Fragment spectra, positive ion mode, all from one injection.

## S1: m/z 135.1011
59.0498,7[C3H7O+ (C3H8O2 lost)]  70.9423,2  72.9375,1  73.0290,2  73.0653,100[C4H9O+ (C2H6O2 lost)]  74.0688,3  79.0546,2  81.0703,2  88.9529,2  89.0601,20[C4H9O2+ (C2H6O lost)]  91.0546,1  93.0703,1  95.0495,4  107.0492,4  107.0857,3  117.0911,3
-> The ion is C6H15O3+. Confidence 1.00. Retention time: 2.3 min.

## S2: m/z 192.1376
59.0499,50[C3H7O+]  72.9189,3  81.0010,4  81.0705,3[C6H9+]  95.0861,3  101.0601,8  105.0335,5[C7H5O+ (C5H13N lost)]  105.0699,4[C8H9+ (C4H9NO lost)]  109.1016,4[C8H13+ (C4H5NO lost)]  116.9634,5  119.0492,83[C8H7O+ (C4H11N lost)]  129.0187,6  133.0648,5[C9H9O+ (C3H9N lost)]  133.9270,4  135.1169,18[C10H15+ (C2H3NO lost)]  146.9738,5  147.0233,6  148.9898,7  164.9842,65  174.0540,29  175.1478,3  192.1381,100[C12H18NO+ (precursor)]
-> The ion is C12H18NO+. Confidence 0.98. Retention time: 3.0 min.

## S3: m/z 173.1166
57.0705,15[C4H9+]  67.0549,100[C5H7+]  69.0702,13[C5H9+]  79.0545,11[C6H7+ (C3H10O3 lost)]  80.0362,8  81.0703,63[C6H9+ (C3H8O3 lost)]  83.9304,9  85.0651,19[C5H9O+ (C4H8O2 lost)]  85.9458,10  93.0701,17[C7H9+ (C2H8O3 lost)]  95.0858,60[C7H11+ (C2H6O3 lost)]  97.0654,21[C6H9O+ (C3H8O2 lost)]  100.1129,11  109.0651,73[C7H9O+ (C2H8O2 lost)]  109.1013,96[C8H13+ (CH2O2 + H2O lost)]  111.0443,40[C6H7O2+ (C3H10O lost)]  111.9845,20  112.0932,9  113.0600,13[C6H9O2+ (C3H8O lost)]  113.9406,17  113.9639,19  114.0913,12  126.9721,52  127.0754,97[C7H11O2+ (C2H6O lost)]  128.9520,10  131.9300,45  131.9509,59  132.9583,53  137.0596,45  139.0754,18[C8H11O2+ (CH6O lost)]  139.1119,19  149.9400,10  149.9609,20  155.0703,58  155.1067,17[C9H15O2+ (H2O lost)]  155.9740,74
-> C9H17O3+; most likely C9H16O3 as [M+H]+. No structure assigned. Confidence 0.99. Retention time: 4.8 min.

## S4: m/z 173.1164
51.9405,8  67.0547,72[C5H7+]  69.0704,16[C5H9+]  71.0495,8[C4H7O+]  72.9183,9  81.0702,36[C6H9+ (C3H8O3 lost)]  83.0494,10[C5H7O+ (C4H10O2 lost)]  83.0857,13[C6H11+ (C3H6O3 lost)]  85.0652,15[C5H9O+ (C4H8O2 lost)]  85.9457,9  95.0857,50[C7H11+ (C2H6O3 lost)]  97.0649,15[C6H9O+ (C3H8O2 lost)]  99.0439,9[C5H7O2+ (C4H10O lost)]  100.1126,10  109.0647,16[C7H9O+ (C2H8O2 lost)]  109.1011,100[C8H13+ (CH2O2 + H2O lost)]  111.0443,16[C6H7O2+ (C3H10O lost)]  111.0807,9[C7H11O+ (C2H6O2 lost)]  111.9845,13  113.0596,14[C6H9O2+ (C3H8O lost)]  113.9398,17  113.9636,12  114.0915,12  126.9716,35  127.0753,45[C7H11O2+ (C2H6O lost)]  131.9297,33  131.9509,42  132.9581,57  133.0072,8  139.0753,12[C8H11O2+ (CH6O lost)]  139.1115,14  149.9612,9  150.9691,10  155.0703,35  155.1065,13[C9H15O2+ (H2O lost)]  155.9741,44
-> C9H17O3+; most likely C9H16O3 as [M+H]+. No structure assigned. Confidence 0.99. Retention time: 5.5 min.

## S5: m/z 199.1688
55.0550,6[C4H7+]  57.0705,1  67.0548,4  69.0705,100[C5H9+]  70.0738,3  72.0449,2  74.0969,14  81.0703,3  83.0498,1  83.0861,8[C6H11+]  93.0704,3  95.0857,4[C7H11+]  96.9613,4  97.0652,1  100.0760,3  107.0858,3  111.0807,3  111.1169,51[C8H15+ (C4H8O2 lost)]  112.1204,3  113.9635,1  114.9714,4  121.1012,3  128.9505,5  135.9451,1  153.0914,1  153.1265,1  158.9618,2  163.1476,1
-> C12H23O2+; most likely C12H22O2 as [M+H]+. No structure assigned. Confidence 0.90. Retention time: 2.4 min.

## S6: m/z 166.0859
67.0548,8[C5H7+ (C4H5NO2 lost)]  69.0703,6[C5H9+ (C4H3NO2 lost)]  71.0495,5[C4H7O+ (C5H5NO lost)]  79.0548,8[C6H7+ (C3H5NO2 lost)]  81.0703,37[C6H9+ (C3H3NO2 lost)]  89.0600,90  91.0546,6[C7H7+ (C2H5NO2 lost)]  93.0702,71[C7H9+ (C2H3NO2 lost)]  95.0501,4[C6H7O+ (C3H5NO lost)]  95.0857,22[C7H11+ (C2HNO2 lost)]  99.0442,5[C5H7O2+ (C4H5N lost)]  105.0701,20[C8H9+ (CH3NO2 lost)]  107.0856,100[C8H11+ (CHNO2 lost)]  109.0285,4[C6H5O2+ (C3H7N lost)]  109.0647,27[C7H9O+ (C2H3NO lost)]  109.1012,40  111.0442,7[C6H7O2+ (C3H5N lost)]  111.0806,15[C7H11O+ (C2HNO lost)]  121.1015,5  121.9313,3  123.0804,23[C8H11O+ (HNCO lost)]  123.1167,58  125.0959,5  131.9297,4  131.9507,8  133.0858,15  133.1010,47  141.0399,6  141.0542,6  149.9621,4  150.0264,14  151.0748,7  151.0963,53  151.1114,31
-> The ion is C9H12NO2+. Confidence 0.99. Retention time: 2.1 min.

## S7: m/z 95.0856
55.0822,4  57.0399,4  57.0892,4  65.0389,5[C5H5+ (C2H6 lost)]  67.0547,98[C5H7+ (C2H4 lost)]  79.0416,5  93.0705,6  95.0858,100[C7H11+ (precursor)]
-> The ion is C7H11+. Confidence 0.90. Retention time: 2.3 min.

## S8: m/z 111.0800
52.9495,3  55.0184,16[C3H3O+ (C4H8 lost)]  55.0549,29[C4H7+ (C3H4O lost)]  56.9653,3  67.0546,13[C5H7+ (C2H4O lost)]  69.0704,100[C5H9+ (C2H2O lost)]  72.9190,3  83.0494,17[C5H7O+ (C2H4 lost)]  83.0860,5[C6H11+ (CO lost)]  88.0046,20  91.0544,18  93.0701,29[C7H9+ (H2O lost)]  94.0657,4  95.0494,5[C6H7O+ (CH4 lost)]  97.0098,4  111.0804,96[C7H11O+ (precursor)]
-> The ion is C7H11O+. Confidence 0.99. Retention time: 3.5 min.

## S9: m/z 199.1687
55.0550,5[C4H7+]  57.0706,2  67.0548,2  69.0705,100[C5H9+]  70.0737,3  74.0970,14  81.0705,2  83.0861,7[C6H11+]  85.0289,1  85.0653,1  86.0320,2  93.0704,1  95.0860,3  97.0651,1  97.1015,1  100.0760,4  107.0858,4  111.0809,1  111.1170,50[C8H15+ (C4H8O2 lost)]  112.1204,2  121.1013,3  123.0807,1  139.1117,1  163.1479,4  181.1589,1
-> The ion is C12H23O2+. Confidence 1.00. Retention time: 2.0 min.

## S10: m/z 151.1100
59.0498,2  67.0548,4  73.0653,6[C4H9O+ (C6H6 lost)]  79.0546,1  81.0703,6[C6H9+ (C4H6O lost)]  89.0600,5  91.0545,2  93.0702,3  95.0495,3  95.0858,2  105.0700,2  107.0856,5[C8H11+ (C2H4O lost)]  109.0648,100[C7H9O+ (C3H6 lost)]  109.1011,3  110.0681,5  117.0908,1  123.0803,27[C8H11O+ (C2H4 lost)]  123.1166,3  124.0835,2  133.1010,2  135.1013,2  151.1113,20[C10H15O+ (precursor)]
-> The ion is C10H15O+. Confidence 0.92. Retention time: 2.8 min.

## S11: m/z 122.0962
50.0657,1  67.0548,5[C5H7+ (C3H5N lost)]  70.0136,1  77.0389,1[C6H5+ (C2H7N lost)]  79.0182,2  79.0546,14[C6H7+ (C2H5N lost)]  81.0702,14[C6H9+ (C2H3N lost)]  85.9458,1  86.9928,4  88.0235,1  93.0578,1  94.0649,1[C6H8N+ (C2H4 lost)]  94.0735,1  95.0492,4  95.0855,6[C7H11+ (HCN lost)]  104.0085,2  105.0033,1  105.0334,6  105.0699,1[C8H9+ (NH3 lost)]  107.0494,1  107.0728,1  108.0569,3  122.0962,100[C8H12N+ (precursor)]
-> The ion is C8H12N+. Confidence 0.93. Retention time: 4.3 min.

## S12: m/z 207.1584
54.9450,1  57.0341,2  59.0499,17[C3H7O+]  62.9371,1  69.0705,2  72.9376,12  73.0653,100[C4H9O+]  74.0685,2  85.8687,1  90.9480,24  95.0858,2  109.1012,2  111.1164,1  113.9390,2  116.9635,10  123.0803,6[C8H11O+ (C2H12O3 lost)]  123.1169,2  133.1011,3  134.9737,2  135.1169,2  147.1170,1  148.8107,2  149.1319,2  150.9313,2  158.9736,2  160.9749,2  160.9892,10  166.9561,2  178.9995,13  188.9150,6  189.1637,7
-> C10H23O4+; most likely C10H22O4 as [M+H]+. No structure assigned. Confidence 0.96. Retention time: 4.8 min.
Structure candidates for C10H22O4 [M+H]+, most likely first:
0.42 COCC(C)OCC(C)OCC(C)O
0.08 2-[2-(2-methoxypropoxy)propoxy]propan-1-ol, COC(C)COC(C)COC(C)CO
0.04 1-[2-(2-methoxypropoxy)propoxy]propan-2-ol, COC(C)COC(C)COCC(C)O
0.03 1-[2-(1-methoxypropan-2-yloxy)propoxy]propan-2-ol, COCC(C)OC(C)COCC(C)O
0.03 1-[1-(2-methoxypropoxy)propan-2-yloxy]propan-2-ol, COC(C)COCC(C)OCC(C)O
0.40 something else

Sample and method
The study covers: Bacteria, Fungi
Mass spectrometer: Q Exactive Plus
Sample: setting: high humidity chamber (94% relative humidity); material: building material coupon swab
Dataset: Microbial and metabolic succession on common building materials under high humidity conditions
Keywords: metabolomics, built environment
